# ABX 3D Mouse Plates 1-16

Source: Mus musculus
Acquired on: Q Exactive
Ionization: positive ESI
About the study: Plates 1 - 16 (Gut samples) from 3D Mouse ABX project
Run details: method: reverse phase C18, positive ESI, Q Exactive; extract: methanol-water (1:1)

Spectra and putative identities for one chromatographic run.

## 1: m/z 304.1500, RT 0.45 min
strong (>30%): 86.0966 [C5H12N+] 110.0713 [C5H8N3+ (C7H14O6 lost)] 84.0809 [C5H10N+] 143.1180 [C7H15N2O+ (C5H7NO5 lost)] 127.0392 [C6H7O3+ (C6H15N3O3 lost)] 70.0655 [C4H8N+] 157.1339 [C8H17N2O+ (C4H5NO5 lost)] 129.1025 [C6H13N2O+ (C6H9NO5 lost)] 72.0811 [C4H10N+]
medium (5-30%): 175.1191 130.0865 [C6H12NO2+ (C6H10N2O4 lost)] 147.1131 [C6H15N2O2+ (C6H7NO4 lost)] 128.0706 [C6H10NO2+ (C6H12N2O4 lost)] 187.1446 [C9H19N2O2+ (C3H3NO4 lost)]
-> C12H22N3O6+; most likely C12H21N3O6 as [M+H]+. No structure assigned. Confidence 0.90.
Candidates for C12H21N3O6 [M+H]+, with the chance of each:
- Gly-Ile-Asp, CCC(C)C(NC(=O)CN)C(=O)NC(CC(=O)O)C(=O)O, p=0.10
- Gly-Leu-Asp, CC(C)CC(NC(=O)CN)C(=O)NC(CC(=O)O)C(=O)O, p=0.06
- none of these, p=0.84

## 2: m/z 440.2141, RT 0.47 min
strong (>30%): 127.0867 [C6H11N2O+] 70.0655 [C4H8N+] 155.0818 [C7H11N2O2+] 136.0618 [C5H6N5+]
medium (5-30%): 112.0506 [C4H6N3O+] 440.2154 [C19H30N5O7+ precursor] 116.0708 [C5H10NO2+] 171.0768 [C7H11N2O3+] 286.1406 [C12H20N3O5+ (C7H10N2O2 lost)] 110.0717 [C5H8N3+] 173.0930 [C7H13N2O3+] 72.0810 [C4H10N+] 325.1511 [C14H21N4O5+ (C5H9NO2 lost)] 84.0810 [C5H10N+]
-> C19H30N5O7+; most likely C19H29N5O7 as [M+H]+. No structure assigned. Confidence 0.97.
Candidates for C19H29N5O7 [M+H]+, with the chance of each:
- NCC(=O)N1CCCC1C(=O)N1CC(O)CC1C(=O)NCC(=O)N1CCCC1C(=O)O, p=0.48
- none of these, p=0.52

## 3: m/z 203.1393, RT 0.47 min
strong (>30%): 86.0966 [C5H12N+ (C4H7NO3 lost)] 132.1021 [C6H14NO2+ (C3H5NO lost)]
medium (5-30%): 70.0655 [C4H8N+ (C5H11NO3 lost)] 157.0763 157.1337 [C8H17N2O+ (CH2O2 lost)] 72.0812 [C4H10N+ (C5H9NO3 lost)] 100.0758 [C5H10NO+ (C4H9NO2 lost)] 84.0810 [C5H10N+ (C4H9NO3 lost)] 126.0553 71.0608
weak (<5%): 84.0445 [C4H6NO+ (C5H13NO2 lost)] 116.0709 [C5H10NO2+ (C4H9NO lost)] 144.0654 [C6H10NO3+ (C3H9N lost)] 138.0553
-> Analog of Gly-Ile (CCC(C)C(NC(=O)CN)C(=O)O); mass difference +14.0157, +CH2. (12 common, 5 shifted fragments) That gives C9H18N2O3 ([M+H]+). Treat the relationship as a lead only.

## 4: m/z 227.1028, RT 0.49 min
strong (>30%): 116.0708 [C5H10NO2+ (C5H5NO2 lost)] 84.0446 [C4H6NO+ (*C1CCC(=O)N1)] 70.0655 [C4H8N+ pyrrolinium (proline/pyrrolidine immonium)]
medium (5-30%): 227.1030 [C10H15N2O4+ precursor] 181.0972 [C9H13N2O2+ (CH2O2 lost)] 209.0920 [C10H13N2O3+ (H2O lost)] 84.0810 [C5H10N+ (C5H5NO4 lost)] 86.0966 [C5H12N+ (C5H3NO4 lost)]
-> [M+H]+, C10H14N2O4, O=C1CCC(C(=O)N2CCCC2C(=O)O)N1, PyroGlu-Pro [level 2]. Belongs to Organic acids and derivatives / Carboxylic acids and derivatives.

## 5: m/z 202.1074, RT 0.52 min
strong (>30%): 202.1076 [C9H16NO4+ precursor] 86.0966 [C5H12N+ (C4H4O4 lost)] 184.0970 [C9H14NO3+ (H2O lost)] 142.0864 [C7H12NO2+ (C2H4O2 lost)] 116.0343 [C4H6NO3+ (C5H10O lost)] 124.0758 [C7H10NO+ (C2H6O3 lost)]
medium (5-30%): 98.0237 [C4H4NO2+ (C5H12O2 lost)] 100.0394 [C4H6NO2+ (C5H10O2 lost)] 73.0287 [C3H5O2+ (C6H11NO2 lost)] 72.0447 [C3H6NO+ (C6H10O3 lost)] 132.1020 [C6H14NO2+ (C3H2O2 lost)] 160.0969 [C7H14NO3+ (C2H2O lost)] 95.0493 [C6H7O+ (C3H9NO3 lost)] 85.0649 [C5H9O+ (C4H7NO3 lost)]
-> Composition C9H16NO4+; not identified further. Likely class: Organooxygen compounds. Confidence 1.00.

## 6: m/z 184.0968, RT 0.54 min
strong (>30%): 124.0758 [C7H10NO+ (C2H4O2 lost)] 184.0970 [C9H14NO3+ precursor] 86.0966 [C5H12N+ (C4H2O3 lost)] 126.0551 [C6H8NO2+ (C3H6O lost)] 166.0500
medium (5-30%): 166.0864 [C9H12NO2+ (H2O lost)] 95.0493 [C6H7O+ (C3H7NO2 lost)] 142.0864 [C7H12NO2+ (C2H2O lost)] 137.0600 [C8H9O2+ (CH5NO lost)] 148.0393 67.0547 [C5H7+ (C4H7NO3 lost)] 84.0809 [C5H10N+ (C4H4O3 lost)] 165.0543 96.0808 [C6H10N+ (C3H4O3 lost)]
-> Composition C9H14NO3+; not identified further. Confidence 1.00.

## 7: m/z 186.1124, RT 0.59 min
strong (>30%): 86.0966 [C5H12N+ (C4H4O3 lost)] 100.0394 [C4H6NO2+ (C5H10O lost)] 186.1125 [C9H16NO3+ precursor] 69.0702 [C5H9+ (C4H7NO3 lost)]
medium (5-30%): 126.0914 [C7H12NO+ (C2H4O2 lost)] 72.0811 [C4H10N+ (C5H6O3 lost)] 67.0546 [C5H7+ (C4H9NO3 lost)] 101.0235 [C4H5O3+ (C5H11N lost)] 168.1013 [C9H14NO2+ (H2O lost)] 70.0655 [C4H8N+ (C5H8O3 lost)] 118.0501 [C4H8NO3+ (C5H8 lost)] 130.0498 [C5H8NO3+ (C4H8 lost)] 84.0808 [C5H10N+ (C4H6O3 lost)] 84.0447 [C4H6NO+ (C5H10O2 lost)]
-> Composition C9H16NO3+; not identified further. Confidence 1.00.

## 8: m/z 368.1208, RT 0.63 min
strong (>30%): 252.0728 [C9H10N5O4+ (C5H8O3 lost)] 110.0714 [C5H8N3+]
medium (5-30%): 209.1398 72.0812 [C4H10N+] 207.1133 [C11H15N2O2+ (C3H3N3O5 lost)] 237.1351 [C11H17N4O2+ (C3HNO5 lost)] 117.0543 [C5H9O3+] 84.0810 [C5H10N+] 162.0776 [C7H8N5+] 234.0626 [C9H8N5O3+ (C5H10O4 lost)] 368.1247 [C14H18N5O7+ precursor] 190.0616 [C9H8N3O2+ (C5H10N2O5 lost)] 86.0965 [C5H12N+]
weak (<5%): 120.0812 [C8H10N+]
-> C14H18N5O7+; most likely C14H17N5O7 as [M+H]+. No structure assigned. Likely class: Purine nucleosides. Confidence 0.95.
Candidates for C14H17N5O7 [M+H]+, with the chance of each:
- O=C(O)CC(Nc1ncnc2c1ncn2C1CC(O)C(CO)O1)C(=O)O (in silico), p=0.22
- none of these, p=0.78

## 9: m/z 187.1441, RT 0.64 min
strong (>30%): 145.1337 [C7H17N2O+ (C2H2O lost)] 128.1071 [C7H14NO+ (C2H5NO lost)] 86.0966 [C5H12N+ (C4H7NO2 lost)]
medium (5-30%): 187.1442 [C9H19N2O2+ precursor] 100.0394 [C4H6NO2+ (C5H13N lost)] 67.0546 [C5H7+ (C4H12N2O2 lost)] 69.0702 [C5H9+ (C4H10N2O2 lost)] 146.0600 70.0655 [C4H8N+ (C5H11NO2 lost)] 72.0447 [C3H6NO+ (C6H13NO lost)] 72.0810 [C4H10N+ (C5H9NO2 lost)]
-> C9H19N2O2+; most likely C9H18N2O2 as [M+H]+. No structure assigned. Likely class: Carboxylic acids and derivatives. Confidence 0.94.
Candidates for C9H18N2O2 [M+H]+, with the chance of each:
- N-(5-acetamidopentyl)acetamide, CC(=O)NCCCCCNC(C)=O, p=0.14
- N-(4-acetamidobutyl)propanamide, CCC(=O)NCCCCNC(C)=O (in silico), p=0.05
- none of these, p=0.81

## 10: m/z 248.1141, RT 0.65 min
strong (>30%): 248.1143 [C11H14N5O2+ precursor]
medium (5-30%): 230.1037 [C11H12N5O+ (H2O lost)] 86.0966 132.1018 201.1234 88.0394 [C3H6NO2+ (C8H8N4 lost)]
weak (<5%): 217.0961 [C10H11N5O+•] 215.0807 [C10H9N5O+•] 231.0676 107.0492 [C7H7O+ (C4H7N5O lost)] 70.0290 [C3H4NO+ (C8H10N4O lost)] 141.1020 212.0921 218.1035 [C10H12N5O+ (CH2O lost)]
-> Ion C11H14N5O2+; neutral C11H13N5O2, RDBE 8; structure open.

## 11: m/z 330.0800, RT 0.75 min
strong (>30%): 136.0395 [C7H6NO2+ (C6H10O7 lost)] 154.0502 [C7H8NO3+ (C6H8O6 lost)]
medium (5-30%): 85.0286 [C4H5O2+] 141.0182 [C6H5O4+ (C7H11NO5 lost)] 86.0965 [C5H12N+] 70.0656 [C4H8N+] 217.1186 113.0231 [C5H5O3+] 72.0812 [C4H10N+] 84.0810 [C5H10N+] 288.9690 84.0449 [C4H6NO+] 110.0717 168.0654 [C8H10NO3+ (C5H6O6 lost)]
-> C13H16NO9+; most likely C13H15NO9 as [M+H]+. No structure assigned. Likely class: Organooxygen compounds. Confidence 0.92.

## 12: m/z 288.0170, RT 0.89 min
strong (>30%): 242.0120 [C9H8NO5S+ (CH2O2 lost)] 162.0551 [C9H8NO2+ (CH2O5S lost)]
medium (5-30%): 175.1190 86.0967 178.9793 270.0077 [C10H8NO6S+ (H2O lost)] 72.0811
-> C10H10NO7S+; most likely C10H9NO7S as [M+H]+. No structure assigned. Confidence 0.97.
Candidates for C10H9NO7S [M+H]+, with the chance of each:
- O=C(O)CC1C(=O)Nc2ccc(OS(=O)(=O)O)cc21 (in silico), p=0.14
- none of these, p=0.86

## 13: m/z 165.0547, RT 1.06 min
strong (>30%): 137.0599 [C8H9O2+ (CO lost)] 165.0548 [C9H9O3+ precursor] 123.0442 [C7H7O2+ (C2H2O lost)]
medium (5-30%): 120.0809 142.9672 109.0650 [C7H9O+ (C2O2 lost)]
-> Formula only (level 4): ion C9H9O3+; adduct uncertain.

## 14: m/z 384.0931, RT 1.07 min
strong (>30%): 162.0552 [C9H8NO2+]
medium (5-30%): 190.0503 [C10H8NO3+ (C6H10O7 lost)] 208.0606 [C10H10NO4+ (C6H8O6 lost)] 141.0182 [C6H5O4+]
weak (<5%): 85.0285 [C4H5O2+]
-> C16H18NO10+; most likely C16H17NO10 as [M+H]+. No structure assigned. Likely class: Organooxygen compounds. Confidence 0.98.

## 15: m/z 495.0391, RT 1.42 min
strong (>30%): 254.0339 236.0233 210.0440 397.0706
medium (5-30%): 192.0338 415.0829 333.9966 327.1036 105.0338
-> Unknown.

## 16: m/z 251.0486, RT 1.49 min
strong (>30%): 147.0556 [C8H7N2O+ (C3H4O2S lost)] 88.0395 [C3H6NO2+ (C8H5NOS lost)] 120.0446 [C7H6NO+ (C4H5NO2S lost)] 251.0491 [C11H11N2O3S+ precursor]
medium (5-30%): 233.0929 178.0322 [C9H8NOS+ (C2H3NO2 lost)] 164.0171 [C8H6NOS+ (C3H5NO2 lost)] 205.0434 [C10H9N2OS+ (CH2O2 lost)] 207.0776 [C10H11N2O3+ (CS lost)] 86.0967 177.0482 [C9H9N2S+ (C2H2O3 lost)]
weak (<5%): 208.0058 [C9H6NO3S+ (C2H5N lost)]
-> C11H11N2O3S+; most likely C11H10N2O3S as [M+H]+. No structure assigned. Confidence 0.95.
Candidates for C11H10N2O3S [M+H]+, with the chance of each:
- O=C(O)C1CSC2(N1)C(=O)Nc1ccccc12, p=0.26
- O=C(O)C1CSC2Nc3ccccc3C(=O)N21 (in silico), p=0.09
- none of these, p=0.65

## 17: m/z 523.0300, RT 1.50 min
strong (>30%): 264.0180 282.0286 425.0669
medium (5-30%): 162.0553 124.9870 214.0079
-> Unassigned.

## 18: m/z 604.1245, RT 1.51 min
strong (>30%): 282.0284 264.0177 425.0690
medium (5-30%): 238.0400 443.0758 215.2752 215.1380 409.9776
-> No annotation.

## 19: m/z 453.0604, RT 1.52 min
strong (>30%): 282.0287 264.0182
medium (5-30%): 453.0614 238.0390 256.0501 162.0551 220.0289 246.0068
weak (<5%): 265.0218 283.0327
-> No annotation.

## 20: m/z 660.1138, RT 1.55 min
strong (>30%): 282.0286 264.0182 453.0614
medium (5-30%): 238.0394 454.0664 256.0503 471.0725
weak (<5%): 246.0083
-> Not annotated.

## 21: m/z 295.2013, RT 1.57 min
strong (>30%): 206.1180 [C12H16NO2+ (C4H11NO lost)] 295.2025 [C16H27N2O3+ precursor] 278.1753 [C16H24NO3+ (NH3 lost)]
medium (5-30%): 86.0968 [C5H12N+] 107.0494 [C7H7O+ (C9H20N2O2 lost)] 136.0762 [C8H10NO+ (C8H17NO2 lost)] 120.0814 [C8H10N+ (C8H17NO3 lost)]
-> Composition C16H27N2O3+; not identified further. Confidence 0.99.

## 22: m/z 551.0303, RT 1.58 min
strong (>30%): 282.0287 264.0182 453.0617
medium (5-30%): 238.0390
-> Unknown.

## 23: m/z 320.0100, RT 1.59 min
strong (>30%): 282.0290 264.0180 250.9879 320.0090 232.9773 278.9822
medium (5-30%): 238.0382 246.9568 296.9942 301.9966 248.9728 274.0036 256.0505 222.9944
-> Unknown.

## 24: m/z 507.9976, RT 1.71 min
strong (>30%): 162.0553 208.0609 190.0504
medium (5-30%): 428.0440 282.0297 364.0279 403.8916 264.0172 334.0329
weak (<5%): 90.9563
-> Unassigned.

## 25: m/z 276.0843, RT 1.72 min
strong (>30%): 276.0840 [C12H15NNaO5+ precursor]
medium (5-30%): 188.0713 [C11H10NO2+ (CH5NaO3 lost)] 205.0978 113.9915 238.1849 120.0811 [C8H10N+ (C4H5NaO5 lost)] 243.8236
weak (<5%): 87.0803 [C5H11O+ (C7H4NNaO4 lost)]
-> C12H15NNaO5+; most likely C12H15NO5 as [M+Na]+. No structure assigned. Likely class: Carboxylic acids and derivatives. Another ion of the same compound would help confirm this. Confidence 0.91.

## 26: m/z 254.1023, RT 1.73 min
strong (>30%): 137.0600 [C8H9O2+ (C4H7NO3 lost)]
medium (5-30%): 179.0705 [C10H11O3+ (C2H5NO2 lost)] 76.0396 [C2H6NO2+ (C10H10O3 lost)]
-> C12H16NO5+; most likely C12H15NO5 as [M+H]+. No structure assigned. Likely class: Carboxylic acids and derivatives. Confidence 0.98.
Candidates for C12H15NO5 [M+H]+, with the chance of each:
- 2-[3-(4-hydroxy-3-methoxyphenyl)propanoylamino]acetic acid, COc1cc(CCC(=O)NCC(=O)O)ccc1O (in silico), p=0.15
- none of these, p=0.85

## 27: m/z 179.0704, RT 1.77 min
strong (>30%): 179.0706 [C10H11O3+ precursor] 137.0600 [C8H9O2+ (C2H2O lost)] 105.0337 [C7H5O+ (C3H6O2 lost)]
medium (5-30%): 151.0756 [C9H11O2+ (CO lost)] 119.0496 [C8H7O+ (C2H4O2 lost)] 164.0472 [C9H8O3+•]
-> Composition C10H11O3+; not identified further. Confidence 1.00.

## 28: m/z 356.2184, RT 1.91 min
strong (>30%): 356.2181 [C17H30N3O5+ precursor] 110.0715 [C5H8N3+] 156.0770 [C6H10N3O2+]
medium (5-30%): 86.0968 [C5H12N+] 310.2140 [C16H28N3O3+ (CH2O2 lost)] 70.0654 [C4H8N+] 72.0810 [C4H10N+] 214.7696 241.0037 266.9882 95.0604 [C5H7N2+] 84.0810 [C5H10N+] 289.1236 119.0958
-> C17H30N3O5+; most likely C17H29N3O5 as [M+H]+. No structure assigned. Likely class: Carboxylic acids and derivatives. Confidence 0.83.

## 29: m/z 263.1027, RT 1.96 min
strong (>30%): 157.0763 [C10H9N2+ (C3H6O4 lost)] 116.0707 [C5H10NO2+ (C8H5NO2 lost)] 120.0810 [C8H10N+ (C5H5NO4 lost)] 175.0869 [C10H11N2O+ (C3H4O3 lost)]
medium (5-30%): 221.0927 [C11H13N2O3+ (C2H2O lost)] 203.0820 [C11H11N2O2+ (C2H4O2 lost)] 158.0602 [C10H8NO+ (C3H7NO3 lost)] 130.0652 [C9H8N+ (C4H7NO4 lost)] 70.0655 [C4H8N+ (C9H7NO4 lost)] 245.0921 [C13H13N2O3+ (H2O lost)] 217.0974 [C12H13N2O2+ (CH2O2 lost)]
weak (<5%): 146.0604 [C9H8NO+ (C4H7NO3 lost)]
-> C13H15N2O4+; most likely C13H14N2O4 as [M+H]+. No structure assigned. Confidence 0.70.
Candidates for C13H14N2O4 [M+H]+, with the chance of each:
- CC(=O)N1C(C(=O)O)CC2(O)c3ccccc3NC12, p=0.16
- none of these, p=0.84

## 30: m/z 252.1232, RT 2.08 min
strong (>30%): 86.0603 [C4H8NO+ (C9H10O3 lost)] 107.0493 [C7H7O+ (C6H11NO3 lost)]
medium (5-30%): 104.0709 [C4H10NO2+ (C9H8O2 lost)] 120.0812 [C8H10N+ (C5H8O4 lost)] 87.0441 [C4H7O2+ (C9H11NO2 lost)]
weak (<5%): 86.0967 [C5H12N+ (C8H6O4 lost)] 70.0656 [C4H8N+ (C9H10O4 lost)]
-> Composition C13H18NO4+; not identified further. Likely class: Carboxylic acids and derivatives. Confidence 1.00.
